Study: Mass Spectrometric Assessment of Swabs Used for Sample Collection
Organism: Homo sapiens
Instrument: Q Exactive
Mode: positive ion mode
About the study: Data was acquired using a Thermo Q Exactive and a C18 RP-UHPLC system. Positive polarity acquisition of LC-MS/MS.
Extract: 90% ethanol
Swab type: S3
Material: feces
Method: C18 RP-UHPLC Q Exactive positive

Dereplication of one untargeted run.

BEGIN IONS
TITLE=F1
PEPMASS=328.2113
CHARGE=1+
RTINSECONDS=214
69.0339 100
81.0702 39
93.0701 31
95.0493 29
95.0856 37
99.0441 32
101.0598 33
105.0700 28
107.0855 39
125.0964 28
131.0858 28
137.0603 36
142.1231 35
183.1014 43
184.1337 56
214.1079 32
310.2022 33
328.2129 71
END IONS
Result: The ion is C17H30NO5+.
Assigned peaks: 328.2129: C17H30NO5+ (precursor); 310.2022: C17H28NO4+ (loss of H2O); 214.1079: C10H16NO4+; 184.1337: C10H18NO2+; 183.1014: C10H15O3+; 142.1231: C8H16NO+; 137.0603: C8H9O2+; 131.0858: C10H11+; 107.0855: C8H11+; 105.0700: C8H9+; 101.0598: C5H9O2+; 99.0441: C5H7O2+; 95.0856: C7H11+; 95.0493: C6H7O+; 93.0701: C7H9+; 81.0702: C6H9+; 69.0339: C4H5O+

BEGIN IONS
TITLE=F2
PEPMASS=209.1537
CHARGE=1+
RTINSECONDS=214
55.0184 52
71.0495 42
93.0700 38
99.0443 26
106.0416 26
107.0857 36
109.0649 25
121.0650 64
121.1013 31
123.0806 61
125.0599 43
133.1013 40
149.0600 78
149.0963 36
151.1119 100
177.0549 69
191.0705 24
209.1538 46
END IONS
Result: C13H21O2+; most likely C13H20O2 as [M+H]+. No structure assigned.
Assigned peaks: 209.1538: C13H21O2+ (precursor); 151.1119: C10H15O+ (loss of C3H6O); 149.0963: C10H13O+ (loss of C3H8O); 133.1013: C10H13+ (loss of C3H8O2); 125.0599: C7H9O2+ (loss of C6H12); 123.0806: C8H11O+ (loss of C5H10O); 121.0650: C8H9O+ (loss of C5H12O); 109.0649: C7H9O+; 107.0857: C8H11+; 106.0416: C7H6O+•; 99.0443: C5H7O2+; 93.0700: C7H9+; 71.0495: C4H7O+; 55.0184: C3H3O+

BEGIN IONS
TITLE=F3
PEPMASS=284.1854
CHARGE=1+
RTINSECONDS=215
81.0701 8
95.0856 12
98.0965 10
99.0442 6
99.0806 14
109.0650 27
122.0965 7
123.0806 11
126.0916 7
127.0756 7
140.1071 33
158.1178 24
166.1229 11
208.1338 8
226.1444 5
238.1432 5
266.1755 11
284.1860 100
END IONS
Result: The ion is C15H26NO4+.
Assigned peaks: 284.1860: C15H26NO4+ (precursor); 266.1755: C15H24NO3+ (loss of H2O); 238.1432: C13H20NO3+ (loss of C2H6O); 226.1444: C12H20NO3+ (loss of C3H6O); 208.1338: C12H18NO2+ (loss of C3H8O2); 166.1229: C10H16NO+; 158.1178: C8H16NO2+; 140.1071: C8H14NO+; 127.0756: C7H11O2+; 126.0916: C7H12NO+; 123.0806: C8H11O+; 122.0965: C8H12N+; 109.0650: C7H9O+; 99.0806: C6H11O+; 99.0442: C5H7O2+; 98.0965: C6H12N+; 95.0856: C7H11+; 81.0701: C6H9+
